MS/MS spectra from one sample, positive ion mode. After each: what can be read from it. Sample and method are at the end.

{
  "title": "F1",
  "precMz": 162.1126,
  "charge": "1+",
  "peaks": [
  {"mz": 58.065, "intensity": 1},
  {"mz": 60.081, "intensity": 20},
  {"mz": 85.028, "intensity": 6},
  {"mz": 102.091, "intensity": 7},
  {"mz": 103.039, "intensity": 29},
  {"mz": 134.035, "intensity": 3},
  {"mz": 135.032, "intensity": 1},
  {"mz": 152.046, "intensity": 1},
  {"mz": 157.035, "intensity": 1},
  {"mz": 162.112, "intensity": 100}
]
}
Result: The ion is C7H16NO3+. Retention 0.3 min.
Peak assignments: 162.112: precursor; 103.039: C4H7O3+; 102.091: C5H12NO+; 85.028: C4H5O2+; 60.081: C3H10N+

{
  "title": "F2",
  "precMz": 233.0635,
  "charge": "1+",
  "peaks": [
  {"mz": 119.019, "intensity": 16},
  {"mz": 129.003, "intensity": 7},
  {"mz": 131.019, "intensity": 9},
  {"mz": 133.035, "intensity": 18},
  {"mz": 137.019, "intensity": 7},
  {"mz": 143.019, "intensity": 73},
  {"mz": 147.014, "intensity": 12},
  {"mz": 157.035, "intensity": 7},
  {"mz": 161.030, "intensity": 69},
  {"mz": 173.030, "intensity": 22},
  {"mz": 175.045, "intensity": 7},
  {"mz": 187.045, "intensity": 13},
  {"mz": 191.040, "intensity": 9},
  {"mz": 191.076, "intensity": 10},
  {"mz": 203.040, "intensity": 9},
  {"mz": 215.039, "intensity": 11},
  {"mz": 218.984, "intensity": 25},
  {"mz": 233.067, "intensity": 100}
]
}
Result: Unknown. Retention 0.3 min.

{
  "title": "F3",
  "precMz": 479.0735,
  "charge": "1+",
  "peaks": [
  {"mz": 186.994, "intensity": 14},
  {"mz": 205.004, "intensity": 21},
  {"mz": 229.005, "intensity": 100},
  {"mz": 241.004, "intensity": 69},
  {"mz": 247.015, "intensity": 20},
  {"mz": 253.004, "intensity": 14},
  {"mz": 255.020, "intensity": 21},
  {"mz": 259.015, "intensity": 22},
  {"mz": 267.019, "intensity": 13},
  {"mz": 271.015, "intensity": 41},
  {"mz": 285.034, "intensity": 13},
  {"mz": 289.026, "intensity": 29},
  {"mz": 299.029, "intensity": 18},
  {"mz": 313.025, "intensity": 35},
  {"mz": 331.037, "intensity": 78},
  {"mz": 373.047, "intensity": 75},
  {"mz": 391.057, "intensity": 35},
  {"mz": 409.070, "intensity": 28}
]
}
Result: Unassigned. Retention 0.3 min.

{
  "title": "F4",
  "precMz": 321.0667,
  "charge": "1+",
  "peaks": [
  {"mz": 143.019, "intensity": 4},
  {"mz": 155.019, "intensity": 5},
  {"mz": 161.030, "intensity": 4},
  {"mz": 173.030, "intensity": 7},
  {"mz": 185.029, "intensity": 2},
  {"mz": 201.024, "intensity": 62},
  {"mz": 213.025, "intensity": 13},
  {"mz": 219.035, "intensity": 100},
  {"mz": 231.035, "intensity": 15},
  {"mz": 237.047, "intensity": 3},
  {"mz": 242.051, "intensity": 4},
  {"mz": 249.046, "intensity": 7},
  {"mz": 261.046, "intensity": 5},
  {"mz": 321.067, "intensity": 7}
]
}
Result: No annotation. Retention 0.3 min.

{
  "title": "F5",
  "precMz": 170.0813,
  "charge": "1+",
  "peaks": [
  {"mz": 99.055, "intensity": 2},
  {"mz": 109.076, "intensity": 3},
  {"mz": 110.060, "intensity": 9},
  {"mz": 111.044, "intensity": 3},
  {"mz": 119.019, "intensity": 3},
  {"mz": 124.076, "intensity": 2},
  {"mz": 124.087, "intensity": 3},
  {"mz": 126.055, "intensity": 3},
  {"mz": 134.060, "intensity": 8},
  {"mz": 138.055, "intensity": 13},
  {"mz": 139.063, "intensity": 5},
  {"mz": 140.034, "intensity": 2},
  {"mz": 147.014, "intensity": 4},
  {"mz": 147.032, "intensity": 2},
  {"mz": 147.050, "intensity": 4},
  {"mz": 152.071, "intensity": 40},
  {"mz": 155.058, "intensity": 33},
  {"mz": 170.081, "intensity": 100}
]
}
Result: Likely formula C8H11NO3 ([M+H]+, ion C8H12NO3+). Retention 0.4 min.
Peak assignments: 170.081: precursor; 155.058: C7H9NO3+•; 152.071: C8H10NO2+; 140.034: C6H6NO3+; 139.063: C7H9NO2+•; 138.055: C7H8NO2+; 134.060: C8H8NO+; 126.055: C6H8NO2+; 124.076: C7H10NO+; 111.044: C6H7O2+; 110.060: C6H8NO+

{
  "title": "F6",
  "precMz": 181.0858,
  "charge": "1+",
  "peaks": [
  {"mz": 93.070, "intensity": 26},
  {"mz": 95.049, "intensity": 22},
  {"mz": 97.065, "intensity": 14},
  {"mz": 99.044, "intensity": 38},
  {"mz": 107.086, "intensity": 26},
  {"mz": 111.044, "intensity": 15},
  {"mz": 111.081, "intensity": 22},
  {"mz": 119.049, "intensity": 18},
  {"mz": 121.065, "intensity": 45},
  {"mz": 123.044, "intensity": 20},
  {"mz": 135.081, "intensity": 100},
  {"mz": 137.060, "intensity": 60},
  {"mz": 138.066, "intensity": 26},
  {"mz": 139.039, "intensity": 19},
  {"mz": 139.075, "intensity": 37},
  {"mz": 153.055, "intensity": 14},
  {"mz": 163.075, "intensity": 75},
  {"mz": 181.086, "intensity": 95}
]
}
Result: The ion is C10H13O3+. Retention 0.5 min.
Peak assignments: 181.086: precursor; 163.075: C10H11O2+; 153.055: C8H9O3+; 139.075: C8H11O2+; 139.039: C7H7O3+; 137.060: C8H9O2+; 135.081: C9H11O+; 123.044: C7H7O2+; 121.065: C8H9O+; 119.049: C8H7O+; 111.081: C7H11O+; 111.044: C6H7O2+; 107.086: C8H11+; 99.044: C5H7O2+; 97.065: C6H9O+; 95.049: C6H7O+; 93.070: C7H9+

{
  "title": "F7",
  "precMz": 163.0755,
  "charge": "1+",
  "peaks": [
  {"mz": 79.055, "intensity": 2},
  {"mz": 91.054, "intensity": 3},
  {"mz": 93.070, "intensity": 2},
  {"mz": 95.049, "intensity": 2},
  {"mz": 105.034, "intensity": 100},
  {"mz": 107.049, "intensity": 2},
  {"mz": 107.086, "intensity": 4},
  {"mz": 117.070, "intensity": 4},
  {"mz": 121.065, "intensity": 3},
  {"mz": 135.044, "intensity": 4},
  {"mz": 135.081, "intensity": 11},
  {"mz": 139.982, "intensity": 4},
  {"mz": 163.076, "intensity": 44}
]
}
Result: The ion is C10H11O2+. Retention 0.6 min.
Peak assignments: 163.076: precursor; 135.081: C9H11O+; 135.044: C8H7O2+; 107.086: C8H11+; 105.034: C7H5O+

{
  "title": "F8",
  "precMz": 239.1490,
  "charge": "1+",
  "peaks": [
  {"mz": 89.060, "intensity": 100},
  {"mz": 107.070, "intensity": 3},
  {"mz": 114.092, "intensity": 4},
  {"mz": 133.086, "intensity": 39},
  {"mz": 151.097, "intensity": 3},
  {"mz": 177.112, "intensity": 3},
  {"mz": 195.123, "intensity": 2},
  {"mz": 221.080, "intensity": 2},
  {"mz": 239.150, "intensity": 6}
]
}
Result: The ion is C10H23O6+. Retention 0.6 min.
Peak assignments: 239.150: precursor; 133.086: C6H13O3+; 89.060: C4H9O2+

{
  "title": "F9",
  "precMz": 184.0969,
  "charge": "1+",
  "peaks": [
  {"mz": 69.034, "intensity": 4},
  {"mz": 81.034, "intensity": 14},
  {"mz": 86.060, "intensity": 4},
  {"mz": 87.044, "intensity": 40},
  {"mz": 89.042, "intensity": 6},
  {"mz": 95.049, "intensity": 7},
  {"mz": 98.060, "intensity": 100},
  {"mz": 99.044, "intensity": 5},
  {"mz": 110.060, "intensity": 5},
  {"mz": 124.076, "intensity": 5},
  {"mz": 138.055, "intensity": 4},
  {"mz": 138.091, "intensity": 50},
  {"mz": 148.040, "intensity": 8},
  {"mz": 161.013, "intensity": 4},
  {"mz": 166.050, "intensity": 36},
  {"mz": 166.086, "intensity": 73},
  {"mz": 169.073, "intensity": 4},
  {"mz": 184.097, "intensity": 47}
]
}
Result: The ion is C9H14NO3+. Retention 0.6 min.
Peak assignments: 184.097: precursor; 166.086: C9H12NO2+; 138.091: C8H12NO+; 138.055: C7H8NO2+; 124.076: C7H10NO+; 110.060: C6H8NO+; 99.044: C5H7O2+; 98.060: C5H8NO+; 95.049: C6H7O+; 87.044: C4H7O2+; 86.060: C4H8NO+; 81.034: C5H5O+; 69.034: C4H5O+
Structure candidates, most likely first: 4-(4-oxopentanoylamino)butanoic acid, CC(=O)CCC(=O)NCCCC(=O)O as [M+H-H2O]+: 31%; 4-(pent-4-ynoylamino)butanoic acid, C#CCCC(=O)NCCCC(=O)O as [M+H]+: 6%; something else: 63%

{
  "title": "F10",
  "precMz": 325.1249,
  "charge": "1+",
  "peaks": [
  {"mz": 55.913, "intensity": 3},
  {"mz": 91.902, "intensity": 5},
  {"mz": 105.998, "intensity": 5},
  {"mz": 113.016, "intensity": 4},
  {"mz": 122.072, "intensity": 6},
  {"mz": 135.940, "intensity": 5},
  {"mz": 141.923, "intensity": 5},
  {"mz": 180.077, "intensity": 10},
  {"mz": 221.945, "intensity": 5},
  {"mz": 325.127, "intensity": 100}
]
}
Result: Not annotated. Retention 0.6 min.

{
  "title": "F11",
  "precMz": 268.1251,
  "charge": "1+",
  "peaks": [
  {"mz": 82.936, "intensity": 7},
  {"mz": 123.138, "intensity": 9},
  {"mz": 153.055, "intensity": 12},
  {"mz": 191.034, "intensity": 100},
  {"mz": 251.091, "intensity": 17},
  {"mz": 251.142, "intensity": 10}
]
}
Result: Unassigned. Retention 0.7 min.

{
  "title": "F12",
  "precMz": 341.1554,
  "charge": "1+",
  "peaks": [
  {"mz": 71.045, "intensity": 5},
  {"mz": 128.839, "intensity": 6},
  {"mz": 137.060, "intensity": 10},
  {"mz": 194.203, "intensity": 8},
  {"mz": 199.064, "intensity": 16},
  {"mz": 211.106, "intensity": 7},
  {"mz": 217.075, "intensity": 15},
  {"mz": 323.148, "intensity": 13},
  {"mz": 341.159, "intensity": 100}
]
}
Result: Unknown. Retention 0.8 min.

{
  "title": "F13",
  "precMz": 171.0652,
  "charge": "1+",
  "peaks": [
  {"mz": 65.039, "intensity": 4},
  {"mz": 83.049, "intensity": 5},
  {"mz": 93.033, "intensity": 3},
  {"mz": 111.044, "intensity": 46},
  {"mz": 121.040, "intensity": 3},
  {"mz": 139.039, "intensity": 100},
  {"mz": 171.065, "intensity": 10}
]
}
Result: Likely formula C8H10O4 ([M+H]+, ion C8H11O4+). Retention 0.9 min.
Peak assignments: 171.065: precursor; 139.039: C7H7O3+; 111.044: C6H7O2+; 83.049: C5H7O+; 65.039: C5H5+

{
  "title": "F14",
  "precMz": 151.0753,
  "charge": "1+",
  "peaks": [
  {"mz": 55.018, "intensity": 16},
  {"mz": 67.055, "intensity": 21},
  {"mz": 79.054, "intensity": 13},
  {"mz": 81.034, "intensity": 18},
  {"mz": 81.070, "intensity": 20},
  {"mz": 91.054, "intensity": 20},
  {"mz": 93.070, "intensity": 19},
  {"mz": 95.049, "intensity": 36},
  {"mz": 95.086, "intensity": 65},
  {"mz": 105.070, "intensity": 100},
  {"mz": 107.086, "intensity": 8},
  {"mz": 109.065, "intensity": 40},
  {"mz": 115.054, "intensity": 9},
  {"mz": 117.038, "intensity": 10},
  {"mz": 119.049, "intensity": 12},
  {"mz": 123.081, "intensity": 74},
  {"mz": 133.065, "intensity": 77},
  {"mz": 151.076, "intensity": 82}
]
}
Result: The ion is C9H11O2+. Retention 0.9 min.
Peak assignments: 151.076: precursor; 133.065: C9H9O+; 123.081: C8H11O+; 119.049: C8H7O+; 115.054: C9H7+; 109.065: C7H9O+; 107.086: C8H11+; 105.070: C8H9+; 95.086: C7H11+; 95.049: C6H7O+; 93.070: C7H9+; 91.054: C7H7+; 81.070: C6H9+; 81.034: C5H5O+; 79.054: C6H7+; 67.055: C5H7+; 55.018: C3H3O+
Structure candidates for C9H12O3 [M+H-H2O]+, most likely first: 4-(cyclopenten-1-yl)-4-oxobutanoic acid, O=C(O)CCC(=O)C1=CCCC1: 12%; 3-(4-oxocyclohex-2-en-1-yl)propanoic acid, O=C(O)CCC1C=CC(=O)CC1: 8%; something else: 80%

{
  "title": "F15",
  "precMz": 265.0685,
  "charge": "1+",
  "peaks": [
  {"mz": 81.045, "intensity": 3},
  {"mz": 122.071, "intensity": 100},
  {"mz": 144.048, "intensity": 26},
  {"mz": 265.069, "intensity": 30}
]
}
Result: Unassigned. Retention 0.9 min.

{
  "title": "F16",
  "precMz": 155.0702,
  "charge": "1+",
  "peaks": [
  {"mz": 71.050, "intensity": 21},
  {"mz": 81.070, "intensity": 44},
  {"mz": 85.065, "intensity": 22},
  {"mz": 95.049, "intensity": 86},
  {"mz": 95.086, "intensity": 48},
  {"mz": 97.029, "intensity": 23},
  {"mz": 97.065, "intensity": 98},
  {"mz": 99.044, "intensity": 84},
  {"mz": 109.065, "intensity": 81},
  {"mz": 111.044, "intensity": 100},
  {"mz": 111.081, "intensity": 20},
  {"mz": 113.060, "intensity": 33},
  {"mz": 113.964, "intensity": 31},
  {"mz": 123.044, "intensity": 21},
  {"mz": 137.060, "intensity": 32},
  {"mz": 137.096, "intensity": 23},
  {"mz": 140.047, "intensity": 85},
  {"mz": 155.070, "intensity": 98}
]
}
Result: The ion is C8H11O3+. Retention 0.9 min.
Peak assignments: 155.070: precursor; 140.047: C7H8O3+•; 137.060: C8H9O2+; 123.044: C7H7O2+; 113.060: C6H9O2+; 111.081: C7H11O+; 111.044: C6H7O2+; 109.065: C7H9O+; 99.044: C5H7O2+; 97.065: C6H9O+; 97.029: C5H5O2+; 95.049: C6H7O+; 85.065: C5H9O+; 81.070: C6H9+; 71.050: C4H7O+

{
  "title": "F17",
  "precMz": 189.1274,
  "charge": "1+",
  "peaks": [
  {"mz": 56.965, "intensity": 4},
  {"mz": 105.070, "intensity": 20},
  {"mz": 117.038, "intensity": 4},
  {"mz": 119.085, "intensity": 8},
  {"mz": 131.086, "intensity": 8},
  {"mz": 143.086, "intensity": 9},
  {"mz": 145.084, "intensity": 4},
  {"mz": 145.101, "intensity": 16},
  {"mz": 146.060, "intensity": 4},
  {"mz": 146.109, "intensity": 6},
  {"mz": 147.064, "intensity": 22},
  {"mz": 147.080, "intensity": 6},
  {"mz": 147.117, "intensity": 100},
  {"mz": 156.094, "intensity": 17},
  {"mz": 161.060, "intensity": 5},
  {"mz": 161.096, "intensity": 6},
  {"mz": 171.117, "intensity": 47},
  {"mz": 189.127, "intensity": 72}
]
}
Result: The ion is C13H17O+. Retention 1.0 min.
Peak assignments: 189.127: precursor; 171.117: C13H15+; 161.096: C11H13O+; 156.094: C12H12+•; 147.117: C11H15+; 147.080: C10H11O+; 145.101: C11H13+; 143.086: C11H11+; 131.086: C10H11+; 119.085: C9H11+; 105.070: C8H9+

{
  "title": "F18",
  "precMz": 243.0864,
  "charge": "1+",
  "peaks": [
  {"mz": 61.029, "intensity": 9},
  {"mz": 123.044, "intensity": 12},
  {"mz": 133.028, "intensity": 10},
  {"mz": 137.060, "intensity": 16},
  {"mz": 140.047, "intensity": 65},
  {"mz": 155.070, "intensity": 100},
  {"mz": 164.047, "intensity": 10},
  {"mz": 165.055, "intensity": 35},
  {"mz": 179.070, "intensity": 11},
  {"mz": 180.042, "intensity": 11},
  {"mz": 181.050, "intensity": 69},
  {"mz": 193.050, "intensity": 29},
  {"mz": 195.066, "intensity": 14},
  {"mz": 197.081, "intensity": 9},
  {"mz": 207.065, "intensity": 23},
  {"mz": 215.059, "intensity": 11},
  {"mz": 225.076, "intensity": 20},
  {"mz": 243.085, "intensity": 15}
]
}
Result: Likely formula C11H14O6 ([M+H]+, ion C11H15O6+). Likely class: Organooxygen compounds. Retention 1.1 min.
Peak assignments: 243.085: precursor; 225.076: C11H13O5+; 207.065: C11H11O4+; 197.081: C10H13O4+; 195.066: C10H11O4+; 193.050: C10H9O4+; 181.050: C9H9O4+; 180.042: C9H8O4+•; 179.070: C10H11O3+; 165.055: C9H9O3+; 164.047: C9H8O3+•; 155.070: C8H11O3+; 140.047: C7H8O3+•; 137.060: C8H9O2+; 133.028: C8H5O2+; 123.044: C7H7O2+; 61.029: C2H5O2+
Structure candidates for C11H14O6 [M+H]+, most likely first: 2,3-dihydroxy-1-(4-hydroxy-3,5-dimethoxyphenyl)propan-1-one, COc1cc(C(=O)C(O)CO)cc(OC)c1O: 48%; methyl 2-hydroxy-2-(4-hydroxy-3,5-dimethoxyphenyl)acetate, COC(=O)C(O)c1cc(OC)c(O)c(OC)c1: 4%; something else: 48%

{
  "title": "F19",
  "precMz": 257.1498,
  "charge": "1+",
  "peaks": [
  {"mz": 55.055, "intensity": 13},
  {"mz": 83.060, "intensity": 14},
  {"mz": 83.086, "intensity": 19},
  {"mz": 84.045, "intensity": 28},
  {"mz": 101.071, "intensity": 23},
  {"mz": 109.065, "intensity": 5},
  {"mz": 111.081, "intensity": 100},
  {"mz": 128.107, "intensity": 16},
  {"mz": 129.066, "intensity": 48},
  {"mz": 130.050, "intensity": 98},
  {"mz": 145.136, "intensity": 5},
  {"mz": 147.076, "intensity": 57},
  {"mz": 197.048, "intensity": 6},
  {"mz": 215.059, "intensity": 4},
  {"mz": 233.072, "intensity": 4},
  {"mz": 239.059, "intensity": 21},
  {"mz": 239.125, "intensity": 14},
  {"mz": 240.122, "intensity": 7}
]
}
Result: Likely formula C12H20N2O4 ([M+H]+, ion C12H21N2O4+). Likely class: Carboxylic acids and derivatives. Retention 1.2 min.
Peak assignments: 240.122: C12H18NO4+; 147.076: C5H11N2O3+; 130.050: C5H8NO3+; 129.066: C5H9N2O2+; 128.107: C7H14NO+; 111.081: C7H11O+; 109.065: C7H9O+; 101.071: C4H9N2O+; 84.045: C4H6NO+; 83.086: C6H11+; 83.060: C4H7N2+; 55.055: C4H7+
Structure candidates for C12H20N2O4 [M+H]+, most likely first: N(2)-[(2E)-3-methylhex-2-enoyl]-glutamine, CCCC(C)=CC(=O)NC(CCC(N)=O)C(=O)O: 17%; 5-amino-2-(hept-2-enoylamino)-5-oxopentanoic acid, CCCCC=CC(=O)NC(CCC(N)=O)C(=O)O (in silico): 6%; something else: 77%

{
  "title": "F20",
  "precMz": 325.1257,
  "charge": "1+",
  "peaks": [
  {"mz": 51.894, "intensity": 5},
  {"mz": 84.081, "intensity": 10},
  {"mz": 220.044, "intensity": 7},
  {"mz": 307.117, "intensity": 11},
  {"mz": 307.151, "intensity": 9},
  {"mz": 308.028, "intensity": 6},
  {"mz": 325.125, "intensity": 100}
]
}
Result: Unknown. Retention 1.2 min.

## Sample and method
Organism or sample type: Homo sapiens
Mass spectrometer: Q Exactive
Sample: material: feces swab; method: C18 reverse phase, positive ESI, Q Exactive; treatment: bacteriophage therapy with antibiotics; extract: ethanol-water (9:1); clinical group: Staphylococcus aureus device infection; time: day 9
Study: Bacteriophage
Tags: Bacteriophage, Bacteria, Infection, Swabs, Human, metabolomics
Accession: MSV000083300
